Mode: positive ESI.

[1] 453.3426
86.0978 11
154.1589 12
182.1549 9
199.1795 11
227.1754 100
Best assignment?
Composition C24H45N4O4+; not identified further. Likely class: Carboxylic acids and derivatives. Elutes at 14.7 min.
Peak formulas, by exact mass: 227.1754 C12H23N2O2+; 182.1549 C11H20NO+; 154.1589 C10H20N+; 86.0978 C5H12N+

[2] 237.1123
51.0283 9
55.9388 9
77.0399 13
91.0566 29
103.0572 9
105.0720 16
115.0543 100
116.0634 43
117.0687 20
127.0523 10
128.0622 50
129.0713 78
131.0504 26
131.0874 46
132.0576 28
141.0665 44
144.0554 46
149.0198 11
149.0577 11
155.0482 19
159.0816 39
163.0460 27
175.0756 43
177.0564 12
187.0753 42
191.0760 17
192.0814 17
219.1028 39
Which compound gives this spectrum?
Composition C13H17O4+; not identified further. Elutes at 14.8 min.
Peak formulas, by exact mass: 219.1028 C13H15O3+ (loss of H2O); 187.0753 C12H11O2+ (loss of CH6O2); 177.0564 C10H9O3+ (loss of C3H8O); 175.0756 C11H11O2+ (loss of C2H6O2); 159.0816 C11H11O+ (loss of C2H6O3); 132.0576 C9H8O+•; 131.0504 C9H7O+; 129.0713 C10H9+; 128.0622 C10H8+•; 116.0634 C9H8+•; 115.0543 C9H7+

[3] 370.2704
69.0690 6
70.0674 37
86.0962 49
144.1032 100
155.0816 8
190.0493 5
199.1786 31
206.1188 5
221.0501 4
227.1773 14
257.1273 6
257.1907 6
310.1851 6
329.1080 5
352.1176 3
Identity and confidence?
Likely formula C19H35N3O4 ([M+H]+, ion C19H36N3O4+). Likely class: Carboxylic acids and derivatives. Elutes at 14.8 min.
Candidates for C19H35N3O4 [M+H]+, with the chance of each: CCOC(=O)C1CCCN1C(=O)C(NC(=O)C(N)C(C)CC)C(C)CC (in silico), p=0.10; not listed, p=0.90
Peak formulas, by exact mass: 257.1907 C18H25O+; 227.1773 C12H23N2O2+; 190.0493 C10H8NO3+; 155.0816 C7H11N2O2+; 144.1032 C7H14NO2+; 86.0962 C5H12N+; 69.0690 C5H9+

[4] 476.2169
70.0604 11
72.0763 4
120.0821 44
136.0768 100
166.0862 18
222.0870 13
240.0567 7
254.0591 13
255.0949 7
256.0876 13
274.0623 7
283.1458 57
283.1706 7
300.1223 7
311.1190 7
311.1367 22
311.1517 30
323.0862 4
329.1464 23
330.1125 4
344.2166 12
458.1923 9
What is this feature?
Likely formula C27H29N3O5 ([M+H]+, ion C27H30N3O5+). Elutes at 14.8 min.
Candidates for C27H29N3O5 [M+H]+, with the chance of each: Phe-Tyr-Phe, NC(Cc1ccccc1)C(=O)NC(Cc1ccc(O)cc1)C(=O)NC(Cc1ccccc1)C(=O)O, p=0.49; Tyr-Phe-Phe, NC(Cc1ccc(O)cc1)C(=O)NC(Cc1ccccc1)C(=O)NC(Cc1ccccc1)C(=O)O, p=0.13; Phe-Phe-Tyr, NC(Cc1ccccc1)C(=O)NC(Cc1ccccc1)C(=O)NC(Cc1ccc(O)cc1)C(=O)O, p=0.11; not listed, p=0.27
Peak formulas, by exact mass: 344.2166 C25H28O+•; 311.1517 C19H21NO3+•; 311.1190 C21H15N2O+; 300.1223 C17H18NO4+; 283.1706 C19H23O2+; 283.1458 C17H19N2O2+; 256.0876 C17H10N3+; 222.0870 C10H12N3O3+; 166.0862 C9H12NO2+; 136.0768 C8H10NO+; 120.0821 C8H10N+

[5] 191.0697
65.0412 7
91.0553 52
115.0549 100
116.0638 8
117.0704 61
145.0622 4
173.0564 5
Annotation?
Likely formula C11H10O3 ([M+H]+, ion C11H11O3+). Elutes at 14.9 min.
Peak formulas, by exact mass: 117.0704 C9H9+ (loss of C2H2O3); 115.0549 C9H7+ (loss of C2H4O3); 91.0553 C7H7+

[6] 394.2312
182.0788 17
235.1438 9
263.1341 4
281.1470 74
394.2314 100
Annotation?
Likely formula C18H33N3O5 ([M+Na]+, ion C18H33N3NaO5+). Elutes at 14.9 min.
Peak formulas, by exact mass: 394.2314 precursor; 281.1470 C12H22N2NaO4+

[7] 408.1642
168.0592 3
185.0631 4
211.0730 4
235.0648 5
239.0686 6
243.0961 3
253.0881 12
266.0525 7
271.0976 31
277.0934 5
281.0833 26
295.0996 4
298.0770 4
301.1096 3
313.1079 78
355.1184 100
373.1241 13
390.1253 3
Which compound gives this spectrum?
Likely formula C20H22O8 ([M+NH4]+, ion C20H26NO8+). Elutes at 14.9 min.
Candidates for C20H22O8 [M+NH4]+, with the chance of each: COc1cc(CCC(=O)O)cc(-c2cc(CCC(=O)O)cc(OC)c2O)c1O, p=0.19; not listed, p=0.81
Peak formulas, by exact mass: 355.1184 C20H19O6+ (loss of 2 H2O + NH3); 313.1079 C18H17O5+ (loss of C2H9NO3); 281.0833 C17H13O4+; 277.0934 C11H17O8+; 271.0976 C16H15O4+

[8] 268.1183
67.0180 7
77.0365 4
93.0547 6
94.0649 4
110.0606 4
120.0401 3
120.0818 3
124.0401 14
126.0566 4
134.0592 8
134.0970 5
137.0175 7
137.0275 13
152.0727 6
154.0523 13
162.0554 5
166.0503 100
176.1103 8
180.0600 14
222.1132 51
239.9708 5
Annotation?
Likely formula C13H17NO5 ([M+H]+, ion C13H18NO5+). Likely class: Carboxylic acids and derivatives. Elutes at 15.0 min.
Peak formulas, by exact mass: 222.1132 C12H16NO3+ (loss of CH2O2); 166.0503 C8H8NO3+; 162.0554 C9H8NO2+; 134.0970 C9H12N+; 124.0401 C6H6NO2+; 110.0606 C6H8NO+; 93.0547 C3H9O3+; 67.0180 C4H3O+

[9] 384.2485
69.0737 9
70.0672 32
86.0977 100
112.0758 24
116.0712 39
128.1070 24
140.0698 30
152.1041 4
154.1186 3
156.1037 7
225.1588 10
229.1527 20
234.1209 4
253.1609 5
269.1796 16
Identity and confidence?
Likely formula C19H33N3O5 ([M+H]+, ion C19H34N3O5+). Likely class: Carboxylic acids and derivatives. Elutes at 15.1 min.
Candidates for C19H33N3O5 [M+H]+, with the chance of each: CCC(C)C(NC(C)=O)C(=O)NC(C(=O)N1CCCC1C(=O)O)C(C)CC (in silico), p=0.06; CCC(C)C(NC(C)=O)C(=O)NC(CC(C)C)C(=O)N1CCCC1C(=O)O (in silico), p=0.05; not listed, p=0.89
Peak formulas, by exact mass: 269.1796 C18H23NO+•; 253.1609 C18H21O+; 225.1588 C12H21N2O2+; 152.1041 C4H14N3O3+; 128.1070 C7H14NO+; 116.0712 C5H10NO2+; 112.0758 C6H10NO+; 86.0977 C5H12N+

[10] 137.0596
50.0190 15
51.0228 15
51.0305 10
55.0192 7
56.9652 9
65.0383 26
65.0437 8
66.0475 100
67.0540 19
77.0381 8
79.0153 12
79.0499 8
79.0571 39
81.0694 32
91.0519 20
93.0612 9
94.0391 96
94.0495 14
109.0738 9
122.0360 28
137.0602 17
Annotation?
Composition C8H9O2+; not identified further. Possibly formed in the source. Elutes at 15.1 min.
Peak formulas, by exact mass: 137.0602 precursor; 122.0360 C7H6O2+•; 81.0694 C6H9+ (loss of C2O2); 77.0381 C6H5+ (loss of C2H4O2); 67.0540 C5H7+ (loss of C3H2O2); 65.0383 C5H5+ (loss of C3H4O2); 51.0228 C4H3+ (loss of C4H6O2)

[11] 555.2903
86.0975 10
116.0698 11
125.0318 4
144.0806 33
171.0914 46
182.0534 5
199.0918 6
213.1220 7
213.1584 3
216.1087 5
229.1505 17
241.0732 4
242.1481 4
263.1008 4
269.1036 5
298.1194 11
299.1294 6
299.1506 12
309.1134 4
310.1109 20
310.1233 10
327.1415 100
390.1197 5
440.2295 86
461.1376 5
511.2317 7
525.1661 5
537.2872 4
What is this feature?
Likely formula C28H38N6O6 ([M+H]+, ion C28H39N6O6+). Elutes at 15.3 min.
Peak formulas, by exact mass: 511.2317 C25H31N6O6+ (loss of C3H8); 440.2295 C23H30N5O4+; 327.1415 C12H19N6O5+; 309.1134 C19H17O4+; 298.1194 C16H16N3O3+; 216.1087 C7H14N5O3+; 171.0914 C11H11N2+; 144.0806 C10H10N+; 86.0975 C5H12N+

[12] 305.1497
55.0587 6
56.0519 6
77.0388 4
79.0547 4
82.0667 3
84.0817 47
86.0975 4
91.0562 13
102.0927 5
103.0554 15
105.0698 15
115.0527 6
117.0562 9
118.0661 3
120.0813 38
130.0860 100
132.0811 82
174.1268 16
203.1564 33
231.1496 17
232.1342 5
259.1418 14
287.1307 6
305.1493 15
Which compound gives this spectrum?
Likely formula C16H20N2O4 ([M+H]+, ion C16H21N2O4+). Likely class: Carboxylic acids and derivatives. Elutes at 15.3 min.
Peak formulas, by exact mass: 305.1493 precursor; 232.1342 C14H18NO2+ (loss of C2H3NO2); 231.1496 C14H19N2O+ (loss of C2H2O3); 132.0811 C9H10N+; 130.0860 C6H12NO2+; 120.0813 C8H10N+; 105.0698 C8H9+; 103.0554 C8H7+; 102.0927 C5H12NO+; 86.0975 C5H12N+; 84.0817 C5H10N+; 79.0547 C6H7+

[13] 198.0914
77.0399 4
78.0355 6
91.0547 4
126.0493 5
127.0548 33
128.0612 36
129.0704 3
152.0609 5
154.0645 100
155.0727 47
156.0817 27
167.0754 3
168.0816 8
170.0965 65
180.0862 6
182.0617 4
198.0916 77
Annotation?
Likely formula C13H11NO ([M+H]+, ion C13H12NO+). Likely class: Pyridines and derivatives. Elutes at 15.4 min.
Peak formulas, by exact mass: 198.0916 precursor; 170.0965 C12H12N+ (loss of CO); 168.0816 C12H10N+ (loss of CH2O); 156.0817 C11H10N+ (loss of C2H2O); 155.0727 C11H9N+•; 154.0645 C11H8N+ (loss of C2H4O); 128.0612 C10H8+•; 127.0548 C10H7+ (loss of C3H5NO)

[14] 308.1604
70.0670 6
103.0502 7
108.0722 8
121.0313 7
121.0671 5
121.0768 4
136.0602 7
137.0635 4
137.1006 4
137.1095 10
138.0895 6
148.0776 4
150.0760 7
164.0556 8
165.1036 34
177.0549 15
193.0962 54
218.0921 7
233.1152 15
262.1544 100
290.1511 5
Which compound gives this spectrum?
Likely formula C15H21N3O4 ([M+H]+, ion C15H22N3O4+). Likely class: Carboxylic acids and derivatives. Elutes at 15.5 min.
Peak formulas, by exact mass: 290.1511 C15H20N3O3+ (loss of H2O); 262.1544 C14H20N3O2+ (loss of CH2O2); 233.1152 C12H15N3O2+•; 218.0921 C11H12N3O2+ (loss of C4H10O2); 193.0962 C10H13N2O2+; 177.0549 C10H9O3+; 165.1036 C9H13N2O+; 150.0760 C5H12NO4+; 136.0602 C4H10NO4+; 103.0502 C3H7N2O2+

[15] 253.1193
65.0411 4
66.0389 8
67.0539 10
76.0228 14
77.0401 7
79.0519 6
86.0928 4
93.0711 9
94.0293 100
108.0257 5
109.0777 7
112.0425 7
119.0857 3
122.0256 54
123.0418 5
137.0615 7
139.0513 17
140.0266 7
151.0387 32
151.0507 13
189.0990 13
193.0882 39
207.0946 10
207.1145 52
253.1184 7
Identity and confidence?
Likely formula C12H16N2O4 ([M+H]+, ion C12H17N2O4+). Likely class: Carboxylic acids and derivatives. Elutes at 15.5 min.
Peak formulas, by exact mass: 253.1184 precursor; 207.1145 C11H15N2O2+ (loss of CH2O2); 151.0507 C7H7N2O2+; 151.0387 C8H7O3+; 139.0513 C6H7N2O2+; 94.0293 C5H4NO+; 93.0711 C7H9+; 67.0539 C5H7+

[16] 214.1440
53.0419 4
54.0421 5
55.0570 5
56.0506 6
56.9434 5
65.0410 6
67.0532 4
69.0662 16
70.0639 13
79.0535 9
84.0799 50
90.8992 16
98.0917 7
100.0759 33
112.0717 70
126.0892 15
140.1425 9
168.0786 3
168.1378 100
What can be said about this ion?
Likely formula C11H19NO3 ([M+H]+, ion C11H20NO3+). Likely class: Carboxylic acids and derivatives. Elutes at 15.6 min.
Candidates for C11H19NO3 [M+H]+, with the chance of each: 4-methyl-2-(2-oxopiperidin-1-yl)pentanoic acid, CC(C)CC(C(=O)O)N1CCCCC1=O, p=0.17; 2-(2-oxopiperidin-1-yl)hexanoic acid, CCCCC(C(=O)O)N1CCCCC1=O, p=0.03; not listed, p=0.80
Peak formulas, by exact mass: 168.1378 C10H18NO+ (loss of CH2O2); 100.0759 C5H10NO+; 84.0799 C5H10N+; 79.0535 C6H7+; 56.0506 C3H6N+

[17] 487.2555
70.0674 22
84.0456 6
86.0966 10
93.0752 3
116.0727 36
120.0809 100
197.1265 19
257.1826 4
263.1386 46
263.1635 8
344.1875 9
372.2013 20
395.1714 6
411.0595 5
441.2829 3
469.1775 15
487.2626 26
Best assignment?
Likely formula C25H34N4O6 ([M+H]+, ion C25H35N4O6+). Likely class: Polypeptides. Elutes at 15.6 min.
Candidates for C25H34N4O6 [M+H]+, with the chance of each: CCC(C)C(NC(=O)C1CCC(=O)N1)C(=O)NC(Cc1ccccc1)C(=O)N1CCCC1C(=O)O (in silico), p=0.14; CC(C)CC(NC(=O)C1CCC(=O)N1)C(=O)NC(Cc1ccccc1)C(=O)N1CCCC1C(=O)O (in silico), p=0.03; not listed, p=0.83
Peak formulas, by exact mass: 372.2013 C16H28N4O6+•; 344.1875 C20H26NO4+; 263.1386 C14H19N2O3+; 120.0809 C8H10N+; 86.0966 C5H12N+; 84.0456 C4H6NO+

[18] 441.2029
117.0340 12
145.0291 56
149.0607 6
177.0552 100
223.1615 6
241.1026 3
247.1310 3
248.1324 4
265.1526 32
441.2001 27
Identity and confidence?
C24H28N2O6, [M+H]+: Diferuloyl putrescine or an isomer (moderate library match). COc1cc(C=CC(=O)NCCCCNC(=O)C=Cc2ccc(O)c(OC)c2)ccc1O. Belongs to Phenols. Elutes at 15.6 min.
Peak formulas, by exact mass: 441.2001 precursor; 177.0552 C10H9O3+; 149.0607 C9H9O2+; 145.0291 C9H5O2+; 117.0340 C8H5O+

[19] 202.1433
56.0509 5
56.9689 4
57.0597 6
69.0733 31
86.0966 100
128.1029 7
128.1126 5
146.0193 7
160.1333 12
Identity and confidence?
Likely formula C10H19NO3 ([M+H]+, ion C10H20NO3+). Likely class: Carboxylic acids and derivatives. Elutes at 15.6 min.
Candidates for C10H19NO3 [M+H]+, with the chance of each: 3-methyl-2-(2-methylpropanoylamino)pentanoic acid, CCC(C)C(NC(=O)C(C)C)C(=O)O, p=0.18; ethyl (2S,3S)-2-acetamido-3-methylpentanoate, CCOC(=O)C(NC(C)=O)C(C)CC, p=0.04; N-butyryl-isoleucine, CCCC(=O)NC(C(=O)O)C(C)CC, p=0.04; not listed, p=0.74
Peak formulas, by exact mass: 160.1333 C8H18NO2+ (loss of C2H2O); 86.0966 C5H12N+

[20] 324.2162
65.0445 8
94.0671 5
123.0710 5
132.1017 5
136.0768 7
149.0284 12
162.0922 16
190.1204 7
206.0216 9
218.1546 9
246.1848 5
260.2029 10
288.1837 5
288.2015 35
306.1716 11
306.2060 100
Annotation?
Likely formula C18H29NO4 ([M+H]+, ion C18H30NO4+). Elutes at 15.7 min.
Peak formulas, by exact mass: 306.2060 C18H28NO3+ (loss of H2O); 260.2029 C17H26NO+ (loss of CH2O2 + H2O); 246.1848 C16H24NO+ (loss of C2H6O3); 218.1546 C14H20NO+; 162.0922 C10H12NO+; 136.0768 C8H10NO+; 132.1017 C6H14NO2+

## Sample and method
Source given for the study: vinegar
Acquired on: Agilent 5977B,  TripleTOF5600
Sample metadata: material: commercial vinegar
Dataset: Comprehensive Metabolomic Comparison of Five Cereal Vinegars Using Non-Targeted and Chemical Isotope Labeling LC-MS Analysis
Keywords: GC-MS, LC-MS
